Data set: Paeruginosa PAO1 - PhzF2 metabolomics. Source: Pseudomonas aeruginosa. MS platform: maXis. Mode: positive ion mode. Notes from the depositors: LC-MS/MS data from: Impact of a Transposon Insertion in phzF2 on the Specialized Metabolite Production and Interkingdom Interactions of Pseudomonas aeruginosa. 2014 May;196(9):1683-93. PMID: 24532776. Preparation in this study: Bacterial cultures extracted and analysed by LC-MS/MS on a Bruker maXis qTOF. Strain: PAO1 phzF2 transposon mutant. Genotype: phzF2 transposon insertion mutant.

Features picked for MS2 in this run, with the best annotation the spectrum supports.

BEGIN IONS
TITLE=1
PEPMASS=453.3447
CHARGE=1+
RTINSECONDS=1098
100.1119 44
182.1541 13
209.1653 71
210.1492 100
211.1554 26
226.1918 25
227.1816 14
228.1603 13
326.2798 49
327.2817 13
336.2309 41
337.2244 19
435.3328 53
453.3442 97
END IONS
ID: The ion is C24H45N4O4+. Class: Lactams. Confidence 0.99.
Peaks: 100.1119 = C6H14N+; 182.1541 = C11H20NO+; 209.1653 = C12H21N2O+; 210.1492 = C12H20NO2+; 226.1918 = C12H24N3O+; 228.1603 = C12H22NO3+; 326.2798 = C18H36N3O2+; 337.2244 = C17H29N4O3+; 435.3328 = C24H43N4O3+ (loss of H2O); 453.3442 = C24H45N4O4+ (precursor)

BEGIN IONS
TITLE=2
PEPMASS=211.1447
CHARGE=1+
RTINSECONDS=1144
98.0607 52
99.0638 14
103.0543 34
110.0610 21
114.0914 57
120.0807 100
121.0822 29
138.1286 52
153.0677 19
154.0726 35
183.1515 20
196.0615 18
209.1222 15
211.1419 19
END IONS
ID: The ion is C11H19N2O2+. Confidence 0.99.
Candidates for C11H18N2O2 [M+H]+, with the chance of each: Cyclo(proline-leucine), CC(C)CC1NC(=O)C2CCCN2C1=O, p=38%; not listed, p=62%
Peaks: 98.0607 = C5H8NO+; 103.0543 = C8H7+; 110.0610 = C6H8NO+; 114.0914 = C6H12NO+ (loss of C5H7NO); 120.0807 = C8H10N+ (loss of C3H9NO2); 138.1286 = C9H16N+ (loss of C2H3NO2)

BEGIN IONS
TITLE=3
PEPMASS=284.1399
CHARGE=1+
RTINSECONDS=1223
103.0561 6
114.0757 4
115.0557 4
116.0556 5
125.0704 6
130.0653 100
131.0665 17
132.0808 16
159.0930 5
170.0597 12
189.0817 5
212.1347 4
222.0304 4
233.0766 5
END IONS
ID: Neutral formula C16H17N3O2 ([M+H]+); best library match cyclo(L-Trp-L-Pro), SMILES O=C1NC(Cc2c[nH]c3ccccc23)C(=O)N2CCCC12. (Organic acids and derivatives / Carboxylic acids and derivatives).
Peaks: 125.0704 = C6H9N2O+; 130.0653 = C9H8N+ indolylmethyl (quinolinium); 132.0808 = C9H10N+ (piece *Cc1c[nH]c2ccccc12); 159.0930 = C10H11N2+ tryptophan immonium; 170.0597 = C11H8NO+

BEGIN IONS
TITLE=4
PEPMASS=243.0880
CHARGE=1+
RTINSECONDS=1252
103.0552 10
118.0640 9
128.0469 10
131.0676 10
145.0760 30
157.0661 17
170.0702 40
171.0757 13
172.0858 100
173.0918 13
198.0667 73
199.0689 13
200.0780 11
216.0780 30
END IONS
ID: [M+H]+ of lumichrome (C12H10N4O2); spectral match. Cc1cc2nc3nc(O)nc(O)c3nc2cc1C. Belongs to Organoheterocyclic compounds > Pteridines and derivatives.
Peaks: 103.0552 = C8H7+; 145.0760 = C9H9N2+ (loss of C3H2N2O2); 198.0667 = C11H8N3O+ (loss of CH3NO); 216.0780 = C11H10N3O2+ (loss of HCN)

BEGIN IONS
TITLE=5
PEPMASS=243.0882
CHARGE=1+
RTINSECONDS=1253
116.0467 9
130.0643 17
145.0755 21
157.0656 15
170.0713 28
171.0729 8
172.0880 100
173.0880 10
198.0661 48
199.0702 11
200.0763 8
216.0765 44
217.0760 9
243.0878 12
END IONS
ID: Level 2: lumichrome | C12H10N4O2 | [M+H]+ | c1(C)cc2nc3c(O)nc(O)nc3nc2cc1C.
Peaks: 145.0755 = C9H9N2+ (loss of C3H2N2O2); 170.0713 = C10H8N3+ (loss of C2H3NO2); 172.0880 = C10H10N3+ (loss of C2HNO2); 198.0661 = C11H8N3O+ (loss of CH3NO); 216.0765 = C11H10N3O2+ (loss of HCN); 243.0878 = C12H11N4O2+ (precursor)

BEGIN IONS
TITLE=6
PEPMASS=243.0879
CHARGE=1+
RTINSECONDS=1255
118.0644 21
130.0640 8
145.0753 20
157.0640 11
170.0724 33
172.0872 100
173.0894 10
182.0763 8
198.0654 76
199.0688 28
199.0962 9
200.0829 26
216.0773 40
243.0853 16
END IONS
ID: Putatively lumichrome (C12H10N4O2, [M+H]+): Cc1cc2nc3nc(O)nc(O)c3nc2cc1C. Class: Organoheterocyclic compounds > Pteridines and derivatives.
Peaks: 118.0644 = C8H8N+; 145.0753 = C9H9N2+ (loss of C3H2N2O2); 157.0640 = C9H7N3+•; 170.0724 = C10H8N3+ (loss of C2H3NO2); 172.0872 = C10H10N3+ (loss of C2HNO2); 198.0654 = C11H8N3O+ (loss of CH3NO); 200.0829 = C11H10N3O+ (loss of HNCO); 216.0773 = C11H10N3O2+ (loss of HCN); 243.0853 = C12H11N4O2+ (precursor)

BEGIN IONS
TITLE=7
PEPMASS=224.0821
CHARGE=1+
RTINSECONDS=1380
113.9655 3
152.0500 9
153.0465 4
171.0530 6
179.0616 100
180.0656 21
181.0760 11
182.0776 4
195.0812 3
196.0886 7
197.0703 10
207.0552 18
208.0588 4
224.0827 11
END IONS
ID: phenazine-1-carboxamide, NC(=O)c1cccc2nc3ccccc3nc12; C13H9N3O, [M+H]+. No standard was run. Class: Diazanaphthalenes. Confidence 0.92.
Candidates for C13H9N3O [M+H]+, with the chance of each: phenazine-1-carboxamide, NC(=O)c1cccc2nc3ccccc3nc12, p=92%; not listed, p=8%
Peaks: 152.0500 = C11H6N+ (loss of C2H4N2O); 179.0616 = C12H7N2+ (loss of CH3NO); 181.0760 = C12H9N2+ (loss of HNCO); 196.0886 = C12H10N3+ (loss of CO); 197.0703 = C12H9N2O+ (loss of HCN); 207.0552 = C13H7N2O+ (loss of NH3); 224.0827 = C13H10N3O+ (precursor)

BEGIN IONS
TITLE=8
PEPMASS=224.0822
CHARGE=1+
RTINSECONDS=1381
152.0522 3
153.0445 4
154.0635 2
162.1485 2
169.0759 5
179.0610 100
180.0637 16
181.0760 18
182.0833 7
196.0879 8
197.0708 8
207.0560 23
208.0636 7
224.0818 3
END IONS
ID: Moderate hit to phenazine-1-carboxamide, NC(=O)c1cccc2nc3ccccc3nc12; C13H9N3O as [M+H]+. The formula is firmer than the structure. Belongs to Organoheterocyclic compounds / Diazanaphthalenes.
Peaks: 179.0610 = C12H7N2+ (loss of CH3NO); 197.0708 = C12H9N2O+ (loss of HCN); 207.0560 = C13H7N2O+ (loss of NH3); 224.0818 = C13H10N3O+ (precursor)
